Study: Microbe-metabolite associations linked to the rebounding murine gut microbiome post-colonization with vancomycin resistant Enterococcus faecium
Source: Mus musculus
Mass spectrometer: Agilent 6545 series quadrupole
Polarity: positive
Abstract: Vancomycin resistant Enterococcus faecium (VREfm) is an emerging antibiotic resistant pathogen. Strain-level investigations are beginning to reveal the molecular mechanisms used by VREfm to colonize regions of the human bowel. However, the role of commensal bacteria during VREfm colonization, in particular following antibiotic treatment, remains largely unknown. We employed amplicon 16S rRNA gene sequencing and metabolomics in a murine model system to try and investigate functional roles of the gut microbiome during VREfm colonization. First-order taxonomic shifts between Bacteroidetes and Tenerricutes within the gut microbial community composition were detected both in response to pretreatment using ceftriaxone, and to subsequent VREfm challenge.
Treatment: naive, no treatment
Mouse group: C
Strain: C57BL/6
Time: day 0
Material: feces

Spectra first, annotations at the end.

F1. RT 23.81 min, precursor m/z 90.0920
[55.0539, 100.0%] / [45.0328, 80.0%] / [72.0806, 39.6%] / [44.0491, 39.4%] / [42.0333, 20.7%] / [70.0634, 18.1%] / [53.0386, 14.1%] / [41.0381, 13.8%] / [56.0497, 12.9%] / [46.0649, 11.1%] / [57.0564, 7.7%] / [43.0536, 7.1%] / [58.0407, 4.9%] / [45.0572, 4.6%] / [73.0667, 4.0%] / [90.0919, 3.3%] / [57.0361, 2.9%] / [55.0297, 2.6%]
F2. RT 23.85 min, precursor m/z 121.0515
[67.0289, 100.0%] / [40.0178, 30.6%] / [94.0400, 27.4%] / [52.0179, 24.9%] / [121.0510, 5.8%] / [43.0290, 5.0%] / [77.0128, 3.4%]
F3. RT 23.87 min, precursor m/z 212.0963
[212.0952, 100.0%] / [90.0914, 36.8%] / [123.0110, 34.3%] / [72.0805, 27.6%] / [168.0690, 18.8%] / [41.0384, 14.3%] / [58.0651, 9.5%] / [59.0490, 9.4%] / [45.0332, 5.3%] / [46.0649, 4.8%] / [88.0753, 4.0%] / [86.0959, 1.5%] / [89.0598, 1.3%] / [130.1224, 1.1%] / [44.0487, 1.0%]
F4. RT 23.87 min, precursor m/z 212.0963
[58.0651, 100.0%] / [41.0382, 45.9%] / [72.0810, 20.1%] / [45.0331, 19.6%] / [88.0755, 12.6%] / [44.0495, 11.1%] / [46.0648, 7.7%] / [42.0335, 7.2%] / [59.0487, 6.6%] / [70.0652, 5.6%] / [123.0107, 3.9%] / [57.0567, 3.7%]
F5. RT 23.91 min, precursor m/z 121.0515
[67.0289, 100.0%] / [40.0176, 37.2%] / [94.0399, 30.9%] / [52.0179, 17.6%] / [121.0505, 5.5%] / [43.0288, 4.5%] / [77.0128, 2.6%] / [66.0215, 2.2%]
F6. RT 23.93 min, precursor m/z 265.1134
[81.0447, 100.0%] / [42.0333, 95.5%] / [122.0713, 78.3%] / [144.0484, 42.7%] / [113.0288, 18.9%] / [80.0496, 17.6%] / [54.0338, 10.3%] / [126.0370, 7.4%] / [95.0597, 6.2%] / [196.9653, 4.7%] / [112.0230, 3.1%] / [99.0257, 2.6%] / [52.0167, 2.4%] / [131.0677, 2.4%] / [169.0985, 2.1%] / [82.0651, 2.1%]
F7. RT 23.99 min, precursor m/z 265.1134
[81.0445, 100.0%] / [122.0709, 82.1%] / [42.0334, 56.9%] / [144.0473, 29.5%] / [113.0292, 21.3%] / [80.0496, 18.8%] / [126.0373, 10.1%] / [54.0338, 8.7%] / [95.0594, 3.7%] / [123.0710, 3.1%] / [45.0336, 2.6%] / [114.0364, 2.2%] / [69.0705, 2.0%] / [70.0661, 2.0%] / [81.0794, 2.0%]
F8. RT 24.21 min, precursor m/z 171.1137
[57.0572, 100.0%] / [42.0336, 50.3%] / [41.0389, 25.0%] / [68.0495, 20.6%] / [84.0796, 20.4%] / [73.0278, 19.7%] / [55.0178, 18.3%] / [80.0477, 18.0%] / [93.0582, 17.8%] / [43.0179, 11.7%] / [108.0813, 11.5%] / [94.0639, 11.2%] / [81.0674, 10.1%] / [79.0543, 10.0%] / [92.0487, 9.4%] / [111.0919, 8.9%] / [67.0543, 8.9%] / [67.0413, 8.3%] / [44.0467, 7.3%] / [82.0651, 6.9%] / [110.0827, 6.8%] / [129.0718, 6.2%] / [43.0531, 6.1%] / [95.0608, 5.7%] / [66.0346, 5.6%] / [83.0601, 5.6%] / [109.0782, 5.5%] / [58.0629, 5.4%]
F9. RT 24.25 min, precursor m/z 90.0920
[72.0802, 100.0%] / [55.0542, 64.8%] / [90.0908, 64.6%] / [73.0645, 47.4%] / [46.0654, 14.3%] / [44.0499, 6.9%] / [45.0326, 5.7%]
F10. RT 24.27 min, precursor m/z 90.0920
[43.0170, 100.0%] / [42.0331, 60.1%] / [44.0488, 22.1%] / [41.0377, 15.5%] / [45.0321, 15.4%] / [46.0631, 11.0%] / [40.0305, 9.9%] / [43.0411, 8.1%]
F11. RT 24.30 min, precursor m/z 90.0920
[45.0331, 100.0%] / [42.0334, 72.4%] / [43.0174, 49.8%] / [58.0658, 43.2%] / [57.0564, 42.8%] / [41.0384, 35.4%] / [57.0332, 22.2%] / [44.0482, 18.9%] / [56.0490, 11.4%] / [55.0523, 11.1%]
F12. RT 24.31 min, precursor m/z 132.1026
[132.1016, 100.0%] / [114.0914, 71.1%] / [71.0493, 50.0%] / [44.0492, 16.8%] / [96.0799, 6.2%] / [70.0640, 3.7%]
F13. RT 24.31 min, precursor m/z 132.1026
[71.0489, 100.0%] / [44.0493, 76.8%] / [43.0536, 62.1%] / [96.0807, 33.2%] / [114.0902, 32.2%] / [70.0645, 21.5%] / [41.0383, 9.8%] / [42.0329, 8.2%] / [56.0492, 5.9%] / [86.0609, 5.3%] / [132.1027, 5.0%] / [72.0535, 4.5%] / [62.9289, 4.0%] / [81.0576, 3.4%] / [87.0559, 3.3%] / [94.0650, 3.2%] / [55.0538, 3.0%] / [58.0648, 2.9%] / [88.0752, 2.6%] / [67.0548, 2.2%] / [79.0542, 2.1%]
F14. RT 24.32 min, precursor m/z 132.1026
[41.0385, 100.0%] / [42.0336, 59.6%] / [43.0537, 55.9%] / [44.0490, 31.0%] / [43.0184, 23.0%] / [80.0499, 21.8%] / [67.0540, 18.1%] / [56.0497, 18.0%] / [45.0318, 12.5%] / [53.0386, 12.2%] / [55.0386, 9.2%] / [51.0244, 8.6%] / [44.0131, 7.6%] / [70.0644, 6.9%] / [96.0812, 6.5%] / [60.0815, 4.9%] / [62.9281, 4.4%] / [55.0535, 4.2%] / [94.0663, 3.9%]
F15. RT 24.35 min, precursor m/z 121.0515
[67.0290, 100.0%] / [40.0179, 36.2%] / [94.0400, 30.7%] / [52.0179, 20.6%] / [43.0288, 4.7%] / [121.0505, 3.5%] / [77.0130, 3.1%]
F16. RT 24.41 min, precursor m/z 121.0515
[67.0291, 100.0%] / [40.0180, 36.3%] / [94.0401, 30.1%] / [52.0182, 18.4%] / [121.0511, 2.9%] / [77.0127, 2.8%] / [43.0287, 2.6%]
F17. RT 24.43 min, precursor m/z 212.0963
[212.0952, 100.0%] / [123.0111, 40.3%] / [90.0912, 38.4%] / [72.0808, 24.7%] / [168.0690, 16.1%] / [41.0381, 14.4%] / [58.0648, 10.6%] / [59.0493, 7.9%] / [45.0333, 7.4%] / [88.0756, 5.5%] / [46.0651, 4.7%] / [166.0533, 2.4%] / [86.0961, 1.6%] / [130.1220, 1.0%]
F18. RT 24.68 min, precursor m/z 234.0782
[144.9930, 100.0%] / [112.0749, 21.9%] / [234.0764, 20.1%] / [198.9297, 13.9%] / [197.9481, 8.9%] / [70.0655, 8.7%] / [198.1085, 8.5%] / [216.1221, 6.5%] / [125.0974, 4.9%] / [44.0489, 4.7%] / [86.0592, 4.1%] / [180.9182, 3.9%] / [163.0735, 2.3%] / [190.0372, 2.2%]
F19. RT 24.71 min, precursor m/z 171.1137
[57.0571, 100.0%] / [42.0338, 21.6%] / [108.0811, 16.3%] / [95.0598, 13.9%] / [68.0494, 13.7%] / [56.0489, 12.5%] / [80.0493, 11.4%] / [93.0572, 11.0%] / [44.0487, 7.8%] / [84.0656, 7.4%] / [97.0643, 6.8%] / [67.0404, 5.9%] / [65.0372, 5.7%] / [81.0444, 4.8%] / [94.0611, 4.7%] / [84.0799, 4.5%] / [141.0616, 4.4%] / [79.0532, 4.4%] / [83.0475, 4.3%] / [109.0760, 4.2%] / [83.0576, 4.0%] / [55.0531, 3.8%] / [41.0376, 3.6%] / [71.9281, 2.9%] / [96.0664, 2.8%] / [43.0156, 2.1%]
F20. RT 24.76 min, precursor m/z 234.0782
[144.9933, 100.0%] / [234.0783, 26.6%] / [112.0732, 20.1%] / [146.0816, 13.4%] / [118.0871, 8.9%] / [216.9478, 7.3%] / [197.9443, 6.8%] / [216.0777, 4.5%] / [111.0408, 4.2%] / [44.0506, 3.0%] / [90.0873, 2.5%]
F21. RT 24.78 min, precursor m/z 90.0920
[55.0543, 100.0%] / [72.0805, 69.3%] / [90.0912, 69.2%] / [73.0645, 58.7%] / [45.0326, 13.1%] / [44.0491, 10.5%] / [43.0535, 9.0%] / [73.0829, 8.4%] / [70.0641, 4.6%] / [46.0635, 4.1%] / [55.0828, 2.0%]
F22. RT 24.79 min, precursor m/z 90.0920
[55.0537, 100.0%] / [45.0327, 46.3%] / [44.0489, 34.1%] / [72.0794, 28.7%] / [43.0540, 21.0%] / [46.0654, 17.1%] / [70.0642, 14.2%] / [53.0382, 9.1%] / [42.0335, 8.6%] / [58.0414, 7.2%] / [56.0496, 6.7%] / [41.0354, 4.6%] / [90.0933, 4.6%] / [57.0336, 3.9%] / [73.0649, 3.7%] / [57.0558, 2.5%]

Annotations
F1 (90.0920): Composition C4H12NO+; not identified further. Possibly formed in the source.
F2 (121.0515): Putatively Purine (C5H4N4, [M+H]+): c1ncc2nc[nH]c2n1. (Organoheterocyclic compounds > Imidazopyrimidines)
F3 (212.0963): Composition C7H18NO4S+; not identified further. Class: Organic sulfonic acids and derivatives.
F4 (212.0963): Composition C7H18NO4S+; not identified further. Class: Organic sulfonic acids and derivatives.
F5 (121.0515): C5H4N4, seen as [M+H]+. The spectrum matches Purine, c1ncc2nc[nH]c2n1 (MSI level 2). (Organoheterocyclic compounds > Imidazopyrimidines)
F6 (265.1134): Level 2: Thiamine | C12H17N4OS | [M]+ | c1(CCO)sc[n+](Cc2cnc(C)[nH]c2=N)c1C. Compound class: Organoheterocyclic compounds > Diazines.
F7 (265.1134): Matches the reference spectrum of Thiamine. Formula C12H17N4OS, ion [M]+, structure Cc1ncc(C[n+]2csc(CCO)c2C)c(=N)[nH]1. Belongs to Diazines.
F8 (171.1137): Likely formula C8H14N2O2 ([M+H]+, ion C8H15N2O2+).
F9 (90.0920): Likely formula C4H11NO ([M+H]+, ion C4H12NO+). Class: Organonitrogen compounds.
Structure candidates for C4H11NO [M+H]+, most likely first: Dimethylethanolamine, CN(C)CCO, p=40%; 4-Amino-1-butanol, NCCCCO, p=9%; 3-aminobutan-2-ol, CC(N)C(C)O, p=4%; other, p=47%
F10 (90.0920): Likely formula C4H11NO ([M+H]+, ion C4H12NO+). Class: Organonitrogen compounds.
Structure candidates for C4H11NO [M+H]+, most likely first: Dimethylethanolamine, CN(C)CCO, p=35%; other, p=65%
F11 (90.0920): Likely formula C4H11NO ([M+H]+, ion C4H12NO+).
F12 (132.1026): Likely formula C6H13NO2 ([M+H]+, ion C6H14NO2+).
Structure candidates for C6H13NO2 [M+H]+, most likely first: 2-methylpiperidine-3,4-diol, CC1NCCC(O)C1O, p=10%; 1-methylpiperidine-3,4-diol, CN1CCC(O)C(O)C1, p=5%; 1,3-dimethylpyrrolidine-3,4-diol, CN1CC(O)C(C)(O)C1, p=3%; other, p=82%
F13 (132.1026): Likely formula C6H13NO2 ([M+H]+, ion C6H14NO2+).
Structure candidates for C6H13NO2 [M+H]+, most likely first: 2-methylpiperidine-3,4-diol, CC1NCCC(O)C1O, p=11%; other, p=89%
F14 (132.1026): Likely formula C6H13NO2 ([M+H]+, ion C6H14NO2+).
F15 (121.0515): [M+H]+ of Purine (C5H4N4); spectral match. c1ncc2nc[nH]c2n1. Class: Organoheterocyclic compounds > Imidazopyrimidines.
F16 (121.0515): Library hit: Purine; C5H4N4; [M+H]+; c1ncc2nc[nH]c2n1. No standard was run, so an isomer is possible. Belongs to Imidazopyrimidines.
F17 (212.0963): Composition C7H18NO4S+; not identified further. Class: Organic sulfonic acids and derivatives.
F18 (234.0782): Likely formula C7H17NO4S ([M+Na]+, ion C7H17NNaO4S+). Class: Organic sulfonic acids and derivatives.
Structure candidates for C7H17NO4S [M+Na]+, most likely first: C[N+](C)(CCO)CCCS(=O)(=O)[O-], p=39%; other, p=61%
F19 (171.1137): Likely formula C8H14N2O2 ([M+H]+, ion C8H15N2O2+).
F20 (234.0782): Likely formula C7H17NO4S ([M+Na]+, ion C7H17NNaO4S+). Class: Organic sulfonic acids and derivatives.
Structure candidates for C7H17NO4S [M+Na]+, most likely first: C[N+](C)(CCO)CCCS(=O)(=O)[O-], p=39%; other, p=61%
F21 (90.0920): Composition C4H12NO+; not identified further. Possibly formed in the source.
F22 (90.0920): Composition C4H12NO+; not identified further. Possibly formed in the source.
